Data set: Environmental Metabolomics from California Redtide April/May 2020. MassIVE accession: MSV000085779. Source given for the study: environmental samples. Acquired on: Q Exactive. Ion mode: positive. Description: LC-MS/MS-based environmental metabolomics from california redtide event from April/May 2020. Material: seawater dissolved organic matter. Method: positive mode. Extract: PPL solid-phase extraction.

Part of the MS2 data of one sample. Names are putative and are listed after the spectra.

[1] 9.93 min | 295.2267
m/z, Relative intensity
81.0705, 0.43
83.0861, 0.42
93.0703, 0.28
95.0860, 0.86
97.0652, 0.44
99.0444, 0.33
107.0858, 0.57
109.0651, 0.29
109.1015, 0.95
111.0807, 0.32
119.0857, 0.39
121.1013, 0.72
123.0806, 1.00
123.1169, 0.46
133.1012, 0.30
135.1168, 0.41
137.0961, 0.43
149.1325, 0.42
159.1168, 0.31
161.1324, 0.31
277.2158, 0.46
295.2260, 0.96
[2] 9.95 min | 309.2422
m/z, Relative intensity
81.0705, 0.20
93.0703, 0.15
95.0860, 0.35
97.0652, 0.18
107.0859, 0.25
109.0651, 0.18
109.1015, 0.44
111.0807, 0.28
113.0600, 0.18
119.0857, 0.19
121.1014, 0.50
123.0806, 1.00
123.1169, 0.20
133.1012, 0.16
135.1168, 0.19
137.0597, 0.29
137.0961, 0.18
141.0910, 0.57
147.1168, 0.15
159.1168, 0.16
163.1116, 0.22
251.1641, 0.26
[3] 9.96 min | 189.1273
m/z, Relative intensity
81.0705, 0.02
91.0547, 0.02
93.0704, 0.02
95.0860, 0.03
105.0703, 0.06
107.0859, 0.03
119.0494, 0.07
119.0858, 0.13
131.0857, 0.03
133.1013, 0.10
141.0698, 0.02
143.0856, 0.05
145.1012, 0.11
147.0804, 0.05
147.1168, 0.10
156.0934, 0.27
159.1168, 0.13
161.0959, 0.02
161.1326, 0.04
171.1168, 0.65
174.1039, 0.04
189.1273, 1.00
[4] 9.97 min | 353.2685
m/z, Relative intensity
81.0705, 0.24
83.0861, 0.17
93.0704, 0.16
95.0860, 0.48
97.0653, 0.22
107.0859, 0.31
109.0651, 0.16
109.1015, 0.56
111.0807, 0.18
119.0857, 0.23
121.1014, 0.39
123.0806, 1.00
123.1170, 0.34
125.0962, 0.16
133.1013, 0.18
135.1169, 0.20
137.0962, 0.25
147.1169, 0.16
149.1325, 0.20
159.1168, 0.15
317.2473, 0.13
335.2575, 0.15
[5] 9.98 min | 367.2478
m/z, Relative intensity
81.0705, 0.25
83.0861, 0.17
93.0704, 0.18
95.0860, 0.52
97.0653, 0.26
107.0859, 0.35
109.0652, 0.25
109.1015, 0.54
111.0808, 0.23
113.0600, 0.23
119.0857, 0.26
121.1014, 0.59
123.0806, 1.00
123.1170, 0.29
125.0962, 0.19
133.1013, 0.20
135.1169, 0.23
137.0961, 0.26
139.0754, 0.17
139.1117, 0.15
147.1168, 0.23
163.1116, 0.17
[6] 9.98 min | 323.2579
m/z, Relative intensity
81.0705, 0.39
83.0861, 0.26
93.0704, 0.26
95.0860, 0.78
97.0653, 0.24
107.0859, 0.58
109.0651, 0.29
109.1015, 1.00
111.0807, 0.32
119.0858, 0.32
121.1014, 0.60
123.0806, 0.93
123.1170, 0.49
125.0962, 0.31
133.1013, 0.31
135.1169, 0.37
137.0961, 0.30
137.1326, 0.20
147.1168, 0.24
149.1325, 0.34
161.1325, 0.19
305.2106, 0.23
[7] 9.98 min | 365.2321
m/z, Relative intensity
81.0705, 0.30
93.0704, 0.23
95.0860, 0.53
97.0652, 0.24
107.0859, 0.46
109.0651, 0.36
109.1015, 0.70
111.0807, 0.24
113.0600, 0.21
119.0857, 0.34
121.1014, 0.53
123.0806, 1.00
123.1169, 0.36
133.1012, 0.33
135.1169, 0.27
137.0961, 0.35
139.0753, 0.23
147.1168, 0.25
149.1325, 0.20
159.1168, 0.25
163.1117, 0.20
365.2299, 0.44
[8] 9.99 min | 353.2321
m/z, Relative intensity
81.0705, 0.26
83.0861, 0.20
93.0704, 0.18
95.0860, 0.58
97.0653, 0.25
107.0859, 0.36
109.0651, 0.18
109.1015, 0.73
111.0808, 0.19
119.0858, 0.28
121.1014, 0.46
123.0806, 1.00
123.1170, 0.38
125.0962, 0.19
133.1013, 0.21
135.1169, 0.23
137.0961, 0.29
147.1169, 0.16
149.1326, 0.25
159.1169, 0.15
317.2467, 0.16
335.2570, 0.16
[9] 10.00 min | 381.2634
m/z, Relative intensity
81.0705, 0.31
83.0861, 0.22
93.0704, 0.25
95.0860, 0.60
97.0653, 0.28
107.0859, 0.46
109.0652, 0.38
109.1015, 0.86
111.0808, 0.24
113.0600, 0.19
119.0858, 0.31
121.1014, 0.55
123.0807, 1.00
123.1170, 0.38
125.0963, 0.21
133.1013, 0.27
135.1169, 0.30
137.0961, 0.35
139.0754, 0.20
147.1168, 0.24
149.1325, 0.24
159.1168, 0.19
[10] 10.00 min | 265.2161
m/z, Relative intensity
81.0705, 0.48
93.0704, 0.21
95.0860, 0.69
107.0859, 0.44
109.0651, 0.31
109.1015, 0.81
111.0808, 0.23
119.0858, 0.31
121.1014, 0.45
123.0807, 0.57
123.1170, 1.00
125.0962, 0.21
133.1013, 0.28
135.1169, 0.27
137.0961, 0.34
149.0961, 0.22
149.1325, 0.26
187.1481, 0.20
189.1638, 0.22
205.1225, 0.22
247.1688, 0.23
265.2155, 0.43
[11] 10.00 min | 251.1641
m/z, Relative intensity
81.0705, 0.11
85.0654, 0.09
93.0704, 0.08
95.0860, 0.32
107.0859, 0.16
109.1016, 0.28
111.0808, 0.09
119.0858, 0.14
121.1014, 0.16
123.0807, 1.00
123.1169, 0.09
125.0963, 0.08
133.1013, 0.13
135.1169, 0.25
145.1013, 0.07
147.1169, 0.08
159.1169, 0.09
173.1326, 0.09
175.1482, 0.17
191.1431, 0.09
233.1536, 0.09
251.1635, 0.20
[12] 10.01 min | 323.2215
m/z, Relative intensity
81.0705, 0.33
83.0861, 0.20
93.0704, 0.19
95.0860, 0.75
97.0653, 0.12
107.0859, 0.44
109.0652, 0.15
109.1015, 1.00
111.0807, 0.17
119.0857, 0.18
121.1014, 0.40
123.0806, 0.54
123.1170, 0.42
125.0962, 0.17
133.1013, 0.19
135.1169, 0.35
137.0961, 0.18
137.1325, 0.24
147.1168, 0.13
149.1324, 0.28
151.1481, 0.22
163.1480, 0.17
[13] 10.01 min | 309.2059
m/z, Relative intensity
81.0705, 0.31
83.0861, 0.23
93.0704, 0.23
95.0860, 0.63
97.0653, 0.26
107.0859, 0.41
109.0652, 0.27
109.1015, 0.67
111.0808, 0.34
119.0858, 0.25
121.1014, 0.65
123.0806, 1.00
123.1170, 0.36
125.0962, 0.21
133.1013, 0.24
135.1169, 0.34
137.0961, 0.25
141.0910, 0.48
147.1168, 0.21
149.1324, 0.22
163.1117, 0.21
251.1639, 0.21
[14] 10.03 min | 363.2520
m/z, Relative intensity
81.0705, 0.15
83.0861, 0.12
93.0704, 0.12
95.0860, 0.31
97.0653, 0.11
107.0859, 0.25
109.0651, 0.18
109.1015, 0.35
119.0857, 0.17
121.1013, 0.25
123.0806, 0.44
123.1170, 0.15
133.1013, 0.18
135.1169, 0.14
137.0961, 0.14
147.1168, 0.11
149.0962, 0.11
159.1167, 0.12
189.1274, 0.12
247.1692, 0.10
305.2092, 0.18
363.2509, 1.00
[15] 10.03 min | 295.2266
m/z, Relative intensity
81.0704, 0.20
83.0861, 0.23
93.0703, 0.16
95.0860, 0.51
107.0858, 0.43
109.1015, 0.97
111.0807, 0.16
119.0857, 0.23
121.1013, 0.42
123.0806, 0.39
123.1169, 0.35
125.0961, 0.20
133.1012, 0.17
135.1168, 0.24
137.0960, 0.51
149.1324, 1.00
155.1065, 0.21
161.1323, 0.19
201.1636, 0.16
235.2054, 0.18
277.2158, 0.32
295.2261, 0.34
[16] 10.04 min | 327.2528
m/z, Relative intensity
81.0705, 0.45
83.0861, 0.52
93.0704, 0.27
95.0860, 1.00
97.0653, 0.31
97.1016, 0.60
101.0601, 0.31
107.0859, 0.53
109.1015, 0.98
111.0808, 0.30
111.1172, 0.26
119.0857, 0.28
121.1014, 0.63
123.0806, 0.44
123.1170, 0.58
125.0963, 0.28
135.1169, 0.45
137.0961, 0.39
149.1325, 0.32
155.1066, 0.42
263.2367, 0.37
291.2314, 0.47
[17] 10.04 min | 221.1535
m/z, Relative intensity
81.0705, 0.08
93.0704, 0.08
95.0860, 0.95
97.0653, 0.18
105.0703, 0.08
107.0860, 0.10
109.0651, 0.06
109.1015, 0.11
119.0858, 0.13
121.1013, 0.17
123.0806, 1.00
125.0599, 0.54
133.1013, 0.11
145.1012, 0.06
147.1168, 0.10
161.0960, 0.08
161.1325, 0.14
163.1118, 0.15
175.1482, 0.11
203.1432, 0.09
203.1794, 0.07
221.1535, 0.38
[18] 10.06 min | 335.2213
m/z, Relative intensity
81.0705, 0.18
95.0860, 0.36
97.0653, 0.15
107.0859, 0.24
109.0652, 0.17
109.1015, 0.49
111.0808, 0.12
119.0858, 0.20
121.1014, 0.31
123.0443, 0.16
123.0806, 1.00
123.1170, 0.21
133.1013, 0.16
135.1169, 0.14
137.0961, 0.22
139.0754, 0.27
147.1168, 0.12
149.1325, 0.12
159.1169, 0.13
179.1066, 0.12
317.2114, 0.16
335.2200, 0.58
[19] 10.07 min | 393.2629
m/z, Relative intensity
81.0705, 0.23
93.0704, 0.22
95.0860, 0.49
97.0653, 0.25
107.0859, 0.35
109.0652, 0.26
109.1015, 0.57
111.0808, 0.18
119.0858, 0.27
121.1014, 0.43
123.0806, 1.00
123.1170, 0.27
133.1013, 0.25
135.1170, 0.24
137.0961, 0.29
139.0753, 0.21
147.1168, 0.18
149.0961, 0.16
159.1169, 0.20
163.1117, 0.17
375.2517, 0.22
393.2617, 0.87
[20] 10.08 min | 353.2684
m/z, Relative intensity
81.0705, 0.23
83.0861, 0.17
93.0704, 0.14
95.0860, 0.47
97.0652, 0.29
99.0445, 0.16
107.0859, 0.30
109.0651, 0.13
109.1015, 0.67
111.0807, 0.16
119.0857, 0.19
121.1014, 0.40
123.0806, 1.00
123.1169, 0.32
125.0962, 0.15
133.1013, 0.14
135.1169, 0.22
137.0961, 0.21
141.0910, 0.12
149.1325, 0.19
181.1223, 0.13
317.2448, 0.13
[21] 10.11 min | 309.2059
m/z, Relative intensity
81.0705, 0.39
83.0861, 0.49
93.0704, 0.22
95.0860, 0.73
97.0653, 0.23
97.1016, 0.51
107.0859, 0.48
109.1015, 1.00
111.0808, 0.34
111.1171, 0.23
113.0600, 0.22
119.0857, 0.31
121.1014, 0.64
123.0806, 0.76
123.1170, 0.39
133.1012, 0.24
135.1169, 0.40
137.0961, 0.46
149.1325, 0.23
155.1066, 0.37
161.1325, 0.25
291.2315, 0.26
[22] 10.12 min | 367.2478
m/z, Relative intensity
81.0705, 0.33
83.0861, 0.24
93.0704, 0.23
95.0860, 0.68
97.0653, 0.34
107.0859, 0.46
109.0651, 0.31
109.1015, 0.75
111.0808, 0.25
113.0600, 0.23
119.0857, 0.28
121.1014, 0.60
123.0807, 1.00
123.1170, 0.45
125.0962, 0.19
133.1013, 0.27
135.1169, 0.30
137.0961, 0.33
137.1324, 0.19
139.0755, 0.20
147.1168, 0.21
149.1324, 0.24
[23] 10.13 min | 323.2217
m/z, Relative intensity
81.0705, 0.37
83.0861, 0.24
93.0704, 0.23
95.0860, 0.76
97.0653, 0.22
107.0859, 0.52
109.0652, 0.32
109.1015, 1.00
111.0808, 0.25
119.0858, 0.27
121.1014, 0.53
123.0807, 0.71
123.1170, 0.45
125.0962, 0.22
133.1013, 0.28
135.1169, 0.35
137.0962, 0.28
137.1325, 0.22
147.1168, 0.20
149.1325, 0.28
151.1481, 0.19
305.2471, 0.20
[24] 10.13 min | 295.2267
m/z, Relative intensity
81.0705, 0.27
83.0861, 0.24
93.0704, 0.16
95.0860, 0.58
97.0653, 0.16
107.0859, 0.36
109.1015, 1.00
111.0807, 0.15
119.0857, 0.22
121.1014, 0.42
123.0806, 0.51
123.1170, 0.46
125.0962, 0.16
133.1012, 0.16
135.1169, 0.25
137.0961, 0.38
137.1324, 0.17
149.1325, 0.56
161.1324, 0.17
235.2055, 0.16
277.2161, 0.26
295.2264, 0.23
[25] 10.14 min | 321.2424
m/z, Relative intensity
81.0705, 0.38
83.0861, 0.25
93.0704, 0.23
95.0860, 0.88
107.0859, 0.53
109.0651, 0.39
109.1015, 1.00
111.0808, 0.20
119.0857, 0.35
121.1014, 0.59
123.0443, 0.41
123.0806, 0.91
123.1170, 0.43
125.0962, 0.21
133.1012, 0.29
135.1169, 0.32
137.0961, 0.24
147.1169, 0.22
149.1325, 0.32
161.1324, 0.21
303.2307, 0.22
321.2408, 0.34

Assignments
1 (295.2267): Ion formula C18H31O3+; adduct and structure open.
Peak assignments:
  81.0705 C6H9+
  83.0861 C6H11+
  93.0703 C7H9+
  95.0860 C7H11+
  97.0652 C6H9O+
  99.0444 C5H7O2+
  107.0858 C8H11+
  109.0651 C7H9O+
  109.1015 C8H13+
  111.0807 C7H11O+
  119.0857 C9H11+
  149.1325 C11H17+
  159.1168 C12H15+
  161.1324 C12H17+
  295.2260 C18H31O3+ precursor
2 (309.2422): Ion formula C19H33O3+; adduct and structure open.
Peak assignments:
  81.0705 C6H9+
  93.0703 C7H9+
  95.0860 C7H11+
  97.0652 C6H9O+
  107.0859 C8H11+
  109.0651 C7H9O+
  109.1015 C8H13+
  111.0807 C7H11O+
  113.0600 C6H9O2+
  119.0857 C9H11+
  137.0597 C8H9O2+
  141.0910 C8H13O2+
  159.1168 C12H15+
  163.1116 C11H15O+
  251.1641 C15H23O3+
3 (189.1273): Ion formula C13H17O+; adduct and structure open. Confidence 1.00.
Peak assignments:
  95.0860 C7H11+
  105.0703 C8H9+
  107.0859 C8H11+
  119.0494 C8H7O+
  119.0858 C9H11+
  131.0857 C10H11+
  143.0856 C11H11+
  145.1012 C11H13+
  147.0804 C10H11O+
  156.0934 C12H12+•
  159.1168 C12H15+
  161.1326 C12H17+
  171.1168 C13H15+
  189.1273 C13H17O+ precursor
4 (353.2685): C21H37O4+; most likely C21H36O4 as [M+H]+. No structure assigned. Confidence 0.75.
Peak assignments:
  81.0705 C6H9+
  83.0861 C6H11+
  93.0704 C7H9+
  95.0860 C7H11+
  97.0653 C6H9O+
  107.0859 C8H11+
  109.0651 C7H9O+
  109.1015 C8H13+
  111.0807 C7H11O+
  119.0857 C9H11+
  125.0962 C8H13O+
  149.1325 C11H17+
  159.1168 C12H15+
5 (367.2478): C21H35O5+; most likely C21H34O5 as [M+H]+. No structure assigned.
Peak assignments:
  81.0705 C6H9+
  83.0861 C6H11+
  93.0704 C7H9+
  95.0860 C7H11+
  97.0653 C6H9O+
  107.0859 C8H11+
  109.0652 C7H9O+
  109.1015 C8H13+
  111.0808 C7H11O+
  113.0600 C6H9O2+
  119.0857 C9H11+
  125.0962 C8H13O+
  139.0754 C8H11O2+
  139.1117 C9H15O+
  163.1116 C11H15O+
6 (323.2579): Ion formula C20H35O3+; adduct and structure open. Confidence 1.00.
Peak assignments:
  81.0705 C6H9+
  83.0861 C6H11+
  93.0704 C7H9+
  95.0860 C7H11+
  97.0653 C6H9O+
  107.0859 C8H11+
  109.0651 C7H9O+
  109.1015 C8H13+
  111.0807 C7H11O+
  119.0858 C9H11+
  125.0962 C8H13O+
  137.1326 C10H17+
  149.1325 C11H17+
  161.1325 C12H17+
7 (365.2321): Ion formula C21H33O5+; adduct and structure open. This ion alone may not settle the call.
Peak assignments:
  81.0705 C6H9+
  93.0704 C7H9+
  95.0860 C7H11+
  97.0652 C6H9O+
  107.0859 C8H11+
  109.0651 C7H9O+
  109.1015 C8H13+
  111.0807 C7H11O+
  113.0600 C6H9O2+
  119.0857 C9H11+
  139.0753 C8H11O2+
  149.1325 C11H17+
  159.1168 C12H15+
  163.1117 C11H15O+
  365.2299 C21H33O5+ precursor
8 (353.2321): Ion formula C20H33O5+; adduct and structure open.
Peak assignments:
  81.0705 C6H9+
  83.0861 C6H11+
  93.0704 C7H9+
  95.0860 C7H11+
  97.0653 C6H9O+
  107.0859 C8H11+
  109.0651 C7H9O+
  109.1015 C8H13+
  111.0808 C7H11O+
  119.0858 C9H11+
  125.0962 C8H13O+
  149.1326 C11H17+
  159.1169 C12H15+
9 (381.2634): Level 3: related to FA 20:3;O2, with +C2H2O (+42.0106 Da). (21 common, 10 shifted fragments) That gives C22H36O5 ([M+H]+). The formula is firmer than the structure.
Peak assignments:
  81.0705 C6H9+
  83.0861 C6H11+
  93.0704 C7H9+
  95.0860 C7H11+
  97.0653 C6H9O+
  107.0859 C8H11+
  109.0652 C7H9O+
  109.1015 C8H13+
  111.0808 C7H11O+
  119.0858 C9H11+
  125.0963 C8H13O+
  139.0754 C8H11O2+
  149.1325 C11H17+
10 (265.2161): Ion formula C17H29O2+; adduct and structure open. Confidence 0.99.
Peak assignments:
  81.0705 C6H9+
  93.0704 C7H9+
  95.0860 C7H11+
  107.0859 C8H11+
  109.0651 C7H9O+
  109.1015 C8H13+
  111.0808 C7H11O+
  119.0858 C9H11+
  125.0962 C8H13O+
  149.1325 C11H17+
  187.1481 C14H19+
  189.1638 C14H21+
  265.2155 C17H29O2+ precursor
11 (251.1641): Ion formula C15H23O3+; adduct and structure open. Confidence 1.00.
Peak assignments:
  81.0705 C6H9+
  85.0654 C5H9O+
  93.0704 C7H9+
  95.0860 C7H11+
  107.0859 C8H11+
  109.1016 C8H13+
  111.0808 C7H11O+
  119.0858 C9H11+
  125.0963 C8H13O+
  145.1013 C11H13+
  159.1169 C12H15+
  173.1326 C13H17+
  175.1482 C13H19+
  191.1431 C13H19O+
  233.1536 C15H21O2+
  251.1635 C15H23O3+ precursor
12 (323.2215): Ion formula C19H31O4+; adduct and structure open. Confidence 0.99.
Peak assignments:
  81.0705 C6H9+
  83.0861 C6H11+
  93.0704 C7H9+
  95.0860 C7H11+
  97.0653 C6H9O+
  107.0859 C8H11+
  109.0652 C7H9O+
  109.1015 C8H13+
  111.0807 C7H11O+
  119.0857 C9H11+
  125.0962 C8H13O+
  137.1325 C10H17+
  149.1324 C11H17+
  151.1481 C11H19+
  163.1480 C12H19+
13 (309.2059): Ion formula C18H29O4+; adduct and structure open.
Peak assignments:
  81.0705 C6H9+
  83.0861 C6H11+
  93.0704 C7H9+
  95.0860 C7H11+
  97.0653 C6H9O+
  107.0859 C8H11+
  109.0652 C7H9O+
  109.1015 C8H13+
  111.0808 C7H11O+
  119.0858 C9H11+
  125.0962 C8H13O+
  141.0910 C8H13O2+
  149.1324 C11H17+
  163.1117 C11H15O+
  251.1639 C15H23O3+
14 (363.2520): Level 3: related to the [M+H]+ ion of 5-(1,2,4a,5-tetramethyl-7-oxo-3,4,8,8a-tetrahydro-2H-naphthalen-1-yl)-3-methylpentanoic acid, CC1=CC(=O)CC2C1(C)CCC(C)C2(C)CCC(C)CC(=O)O, with +C2H2O (+42.0106 Da). 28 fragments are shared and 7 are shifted. Likely C22H34O4, observed as [M+H]+. The link is tentative.
Peak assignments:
  81.0705 C6H9+
  83.0861 C6H11+
  93.0704 C7H9+
  95.0860 C7H11+
  97.0653 C6H9O+
  107.0859 C8H11+
  109.0651 C7H9O+
  109.1015 C8H13+
  119.0857 C9H11+
  159.1167 C12H15+
  189.1274 C13H17O+
  247.1692 C16H23O2+
  363.2509 C22H35O4+ precursor
15 (295.2266): Ion formula C18H31O3+; adduct and structure open. Confidence 1.00.
Peak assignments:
  81.0704 C6H9+
  83.0861 C6H11+
  93.0703 C7H9+
  95.0860 C7H11+
  107.0858 C8H11+
  109.1015 C8H13+
  111.0807 C7H11O+
  119.0857 C9H11+
  125.0961 C8H13O+
  149.1324 C11H17+
  155.1065 C9H15O2+
  161.1323 C12H17+
  201.1636 C15H21+
  235.2054 C16H27O+
  295.2261 C18H31O3+ precursor
16 (327.2528): Level 3: related to FA 18:2, with +CH2O2 (+46.0055 Da). (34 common, 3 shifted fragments) Formula C19H34O4, [M+H]+. The link is tentative.
Peak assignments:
  81.0705 C6H9+
  83.0861 C6H11+
  93.0704 C7H9+
  95.0860 C7H11+
  97.0653 C6H9O+
  97.1016 C7H13+
  107.0859 C8H11+
  109.1015 C8H13+
  111.0808 C7H11O+
  111.1172 C8H15+
  119.0857 C9H11+
  125.0963 C8H13O+
  149.1325 C11H17+
  155.1066 C9H15O2+
  263.2367 C18H31O+
17 (221.1535): Ion formula C14H21O2+; adduct and structure open.
Peak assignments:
  81.0705 C6H9+
  93.0704 C7H9+
  95.0860 C7H11+
  97.0653 C6H9O+
  105.0703 C8H9+
  107.0860 C8H11+
  109.0651 C7H9O+
  109.1015 C8H13+
  119.0858 C9H11+
  125.0599 C7H9O2+
  145.1012 C11H13+
  161.0960 C11H13O+
  161.1325 C12H17+
  163.1118 C11H15O+
  175.1482 C13H19+
  203.1432 C14H19O+
  221.1535 C14H21O2+ precursor
18 (335.2213): No annotation.
19 (393.2629): Unassigned.
20 (353.2684): C21H37O4+; most likely C21H36O4 as [M+H]+. No structure assigned.
Peak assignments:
  81.0705 C6H9+
  83.0861 C6H11+
  93.0704 C7H9+
  95.0860 C7H11+
  97.0652 C6H9O+
  99.0445 C5H7O2+
  107.0859 C8H11+
  109.0651 C7H9O+
  109.1015 C8H13+
  111.0807 C7H11O+
  119.0857 C9H11+
  125.0962 C8H13O+
  141.0910 C8H13O2+
  149.1325 C11H17+
  181.1223 C11H17O2+
21 (309.2059): Ion formula C18H29O4+; adduct and structure open. Confidence 0.98.
Peak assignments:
  81.0705 C6H9+
  83.0861 C6H11+
  93.0704 C7H9+
  95.0860 C7H11+
  97.0653 C6H9O+
  97.1016 C7H13+
  107.0859 C8H11+
  109.1015 C8H13+
  111.0808 C7H11O+
  111.1171 C8H15+
  113.0600 C6H9O2+
  119.0857 C9H11+
  149.1325 C11H17+
  155.1066 C9H15O2+
  161.1325 C12H17+
22 (367.2478): C21H35O5+; most likely C21H34O5 as [M+H]+. No structure assigned.
Peak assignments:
  81.0705 C6H9+
  83.0861 C6H11+
  93.0704 C7H9+
  95.0860 C7H11+
  97.0653 C6H9O+
  107.0859 C8H11+
  109.0651 C7H9O+
  109.1015 C8H13+
  111.0808 C7H11O+
  113.0600 C6H9O2+
  119.0857 C9H11+
  125.0962 C8H13O+
  137.1324 C10H17+
  139.0755 C8H11O2+
  149.1324 C11H17+
23 (323.2217): Ion formula C19H31O4+; adduct and structure open. Confidence 0.99.
Peak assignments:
  81.0705 C6H9+
  83.0861 C6H11+
  93.0704 C7H9+
  95.0860 C7H11+
  97.0653 C6H9O+
  107.0859 C8H11+
  109.0652 C7H9O+
  109.1015 C8H13+
  111.0808 C7H11O+
  119.0858 C9H11+
  125.0962 C8H13O+
  137.1325 C10H17+
  149.1325 C11H17+
  151.1481 C11H19+
24 (295.2267): Ion formula C18H31O3+; adduct and structure open.
Peak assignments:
  81.0705 C6H9+
  83.0861 C6H11+
  93.0704 C7H9+
  95.0860 C7H11+
  97.0653 C6H9O+
  107.0859 C8H11+
  109.1015 C8H13+
  111.0807 C7H11O+
  119.0857 C9H11+
  125.0962 C8H13O+
  137.1324 C10H17+
  149.1325 C11H17+
  161.1324 C12H17+
  235.2055 C16H27O+
  277.2161 C18H29O2+
  295.2264 C18H31O3+ precursor
25 (321.2424): Ion formula C20H33O3+; adduct and structure open.
Peak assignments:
  81.0705 C6H9+
  83.0861 C6H11+
  93.0704 C7H9+
  95.0860 C7H11+
  107.0859 C8H11+
  109.0651 C7H9O+
  109.1015 C8H13+
  111.0808 C7H11O+
  119.0857 C9H11+
  123.0443 C7H7O2+
  125.0962 C8H13O+
  149.1325 C11H17+
  161.1324 C12H17+
  321.2408 C20H33O3+ precursor
